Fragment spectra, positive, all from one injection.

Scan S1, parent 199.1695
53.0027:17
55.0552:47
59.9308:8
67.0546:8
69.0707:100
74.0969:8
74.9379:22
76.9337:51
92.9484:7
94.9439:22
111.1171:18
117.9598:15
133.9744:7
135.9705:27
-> Ion formula C12H23O2+; adduct and structure open. (p = 1.00). It comes off at 25.2 min.
Peak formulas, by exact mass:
53.0027 C3HO+
55.0552 C4H7+
67.0546 C5H7+
69.0707 C5H9+
111.1171 C8H15+ loss of C4H8O2

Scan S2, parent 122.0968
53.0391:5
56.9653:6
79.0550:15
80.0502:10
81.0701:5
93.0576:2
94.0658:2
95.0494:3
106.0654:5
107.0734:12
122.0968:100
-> Ion formula C8H12N+; adduct and structure open. Class: Pyridines and derivatives. (p = 1.00). It comes off at 25.3 min.
Peak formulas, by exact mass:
53.0391 C4H5+ loss of C4H7N
79.0550 C6H7+ loss of C2H5N
80.0502 C5H6N+ loss of C3H6
81.0701 C6H9+ loss of C2H3N
93.0576 C6H7N+•
94.0658 C6H8N+ loss of C2H4
106.0654 C7H8N+ loss of CH4
107.0734 C7H9N+•
122.0968 C8H12N+ precursor

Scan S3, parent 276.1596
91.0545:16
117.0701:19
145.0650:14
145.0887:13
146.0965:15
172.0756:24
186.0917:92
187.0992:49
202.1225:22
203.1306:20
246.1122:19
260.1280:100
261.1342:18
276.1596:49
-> Likely formula C16H21NO3 ([M+H]+, ion C16H22NO3+). (p = 0.93). It comes off at 25.3 min.
Peak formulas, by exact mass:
91.0545 C7H7+
117.0701 C9H9+
145.0650 C10H9O+
145.0887 C10H11N+•
146.0965 C10H12N+
172.0756 C11H10NO+
186.0917 C12H12NO+ loss of C4H10O2
187.0992 C12H13NO+•
202.1225 C13H16NO+ loss of C3H6O2
203.1306 C13H17NO+•
246.1122 C14H16NO3+ loss of C2H6
260.1280 C15H18NO3+ loss of CH4
276.1596 C16H22NO3+ precursor

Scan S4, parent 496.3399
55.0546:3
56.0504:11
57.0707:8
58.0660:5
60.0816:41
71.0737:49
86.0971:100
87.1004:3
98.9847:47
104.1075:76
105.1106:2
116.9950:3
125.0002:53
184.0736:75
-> Lipid: LPC 16:0 (C24H50NO7P, [M+H]+). It comes off at 25.3 min.
Peak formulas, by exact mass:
56.0504 C3H6N+
57.0707 C4H9+
58.0660 C3H8N+
60.0816 C3H10N+
86.0971 C5H12N+
98.9847 H4O4P+
104.1075 C5H14NO+
125.0002 C2H6O4P+
184.0736 C5H15NO4P+

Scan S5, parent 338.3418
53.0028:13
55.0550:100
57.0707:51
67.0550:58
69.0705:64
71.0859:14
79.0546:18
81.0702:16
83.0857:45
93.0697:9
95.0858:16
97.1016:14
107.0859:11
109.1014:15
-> Ion formula C22H44NO+; adduct and structure open. Class: Fatty Acyls. (p = 1.00). It comes off at 25.4 min.
Peak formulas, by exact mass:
53.0028 C3HO+
55.0550 C4H7+
57.0707 C4H9+
67.0550 C5H7+
69.0705 C5H9+
71.0859 C5H11+
79.0546 C6H7+
81.0702 C6H9+
83.0857 C6H11+
93.0697 C7H9+
95.0858 C7H11+
97.1016 C7H13+
107.0859 C8H11+
109.1014 C8H13+

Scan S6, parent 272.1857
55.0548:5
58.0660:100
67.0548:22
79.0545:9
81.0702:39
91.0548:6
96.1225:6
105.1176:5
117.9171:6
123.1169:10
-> Likely formula C14H25NO4 ([M+H]+, ion C14H26NO4+). (p = 0.94). It comes off at 25.4 min.
Candidates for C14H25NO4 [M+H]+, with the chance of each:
CC1(C)CC(OC(=O)CCCC(=O)O)CC(C)(C)N1: 0.29
COC(=O)CCC(=O)OC1CC(C)(C)NC(C)(C)C1: 0.15
CC(CC(=O)OC1CC(C)(C)NC(C)(C)C1)C(=O)O: 0.09
other: 0.47
Peak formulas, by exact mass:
55.0548 C4H7+
58.0660 C3H8N+
67.0548 C5H7+
79.0545 C6H7+
81.0702 C6H9+
91.0548 C7H7+
123.1169 C9H15+

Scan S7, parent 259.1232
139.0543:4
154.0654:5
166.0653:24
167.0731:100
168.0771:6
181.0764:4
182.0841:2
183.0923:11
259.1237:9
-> Likely formula C18H14N2 ([M+H]+, ion C18H15N2+). Class: Indoles and derivatives. (p = 0.97). It comes off at 25.4 min.
Candidates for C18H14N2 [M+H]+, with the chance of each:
N-phenylcarbazol-9-amine, c1ccc(Nn2c3ccccc3c3ccccc32)cc1: 0.39
other: 0.61
Peak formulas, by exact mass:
139.0543 C11H7+
154.0654 C11H8N+
166.0653 C12H8N+ loss of C6H7N
167.0731 C12H9N+•
181.0764 C12H9N2+ loss of C6H6
183.0923 C12H11N2+ loss of C6H4
259.1237 C18H15N2+ precursor

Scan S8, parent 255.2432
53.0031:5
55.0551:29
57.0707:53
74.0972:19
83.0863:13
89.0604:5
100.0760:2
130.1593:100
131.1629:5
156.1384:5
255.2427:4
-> Likely formula C15H30N2O ([M+H]+, ion C15H31N2O+). Class: Organic carbonic acids and derivatives. (p = 0.99). It comes off at 25.5 min.
Candidates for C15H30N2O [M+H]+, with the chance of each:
1,1-dibutyl-3-cyclohexylurea, CCCCN(CCCC)C(=O)NC1CCCCC1: 0.34
other: 0.66
Peak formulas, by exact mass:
53.0031 C3HO+
55.0551 C4H7+
57.0707 C4H9+
74.0972 C4H12N+
83.0863 C6H11+
130.1593 C8H20N+
156.1384 C9H18NO+ loss of C6H13N
255.2427 C15H31N2O+ precursor

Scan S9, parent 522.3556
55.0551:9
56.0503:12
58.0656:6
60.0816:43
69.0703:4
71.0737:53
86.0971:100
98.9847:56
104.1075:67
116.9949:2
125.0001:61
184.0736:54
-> Fragments are those of a lysophosphatidylcholine. Mass fits LPC 18:1, C26H52NO7P, as [M+H]+. It comes off at 25.6 min.
Peak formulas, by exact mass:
55.0551 C4H7+
56.0503 C3H6N+
58.0656 C3H8N+
60.0816 C3H10N+
69.0703 C5H9+
86.0971 C5H12N+
98.9847 H4O4P+
104.1075 C5H14NO+
125.0001 C2H6O4P+
184.0736 C5H15NO4P+

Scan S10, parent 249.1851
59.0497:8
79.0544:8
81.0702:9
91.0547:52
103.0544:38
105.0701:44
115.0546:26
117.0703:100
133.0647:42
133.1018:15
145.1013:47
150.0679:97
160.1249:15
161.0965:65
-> Likely formula C16H24O2 ([M+H]+, ion C16H25O2+). (p = 0.97). It comes off at 25.6 min.
Candidates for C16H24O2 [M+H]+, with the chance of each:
[2-(Dimethoxymethyl)-1-heptenyl]benzene, CCCCCC(=Cc1ccccc1)C(OC)OC: 0.12
other: 0.88
Peak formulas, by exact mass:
59.0497 C3H7O+
79.0544 C6H7+
81.0702 C6H9+
91.0547 C7H7+
103.0544 C8H7+
105.0701 C8H9+
115.0546 C9H7+
117.0703 C9H9+
133.0647 C9H9O+
133.1018 C10H13+
145.1013 C11H13+
150.0679 C9H10O2+•
160.1249 C12H16+•
161.0965 C11H13O+ loss of C5H12O

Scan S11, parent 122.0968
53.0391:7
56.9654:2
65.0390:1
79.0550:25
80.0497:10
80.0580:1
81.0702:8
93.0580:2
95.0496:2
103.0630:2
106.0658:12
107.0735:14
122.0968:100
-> Ion formula C8H12N+; adduct and structure open. Class: Pyridines and derivatives. (p = 1.00). It comes off at 25.6 min.
Peak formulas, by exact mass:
53.0391 C4H5+ loss of C4H7N
65.0390 C5H5+ loss of C3H7N
79.0550 C6H7+ loss of C2H5N
80.0497 C5H6N+ loss of C3H6
81.0702 C6H9+ loss of C2H3N
106.0658 C7H8N+ loss of CH4
107.0735 C7H9N+•
122.0968 C8H12N+ precursor

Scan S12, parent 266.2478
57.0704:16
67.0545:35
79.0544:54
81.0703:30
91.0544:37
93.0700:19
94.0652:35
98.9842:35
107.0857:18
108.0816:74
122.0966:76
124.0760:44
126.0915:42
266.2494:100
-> Ion formula C17H32NO+; adduct and structure open. (p = 0.98). It comes off at 25.6 min.
Peak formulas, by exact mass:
57.0704 C4H9+
67.0545 C5H7+
79.0544 C6H7+
81.0703 C6H9+
91.0544 C7H7+
93.0700 C7H9+
94.0652 C6H8N+
107.0857 C8H11+
108.0816 C7H10N+
122.0966 C8H12N+
124.0760 C7H10NO+
126.0915 C7H12NO+
266.2494 C17H32NO+ precursor

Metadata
Acquired on: Thermo-Fisher Q-Orbitrap MS/MS
Preparation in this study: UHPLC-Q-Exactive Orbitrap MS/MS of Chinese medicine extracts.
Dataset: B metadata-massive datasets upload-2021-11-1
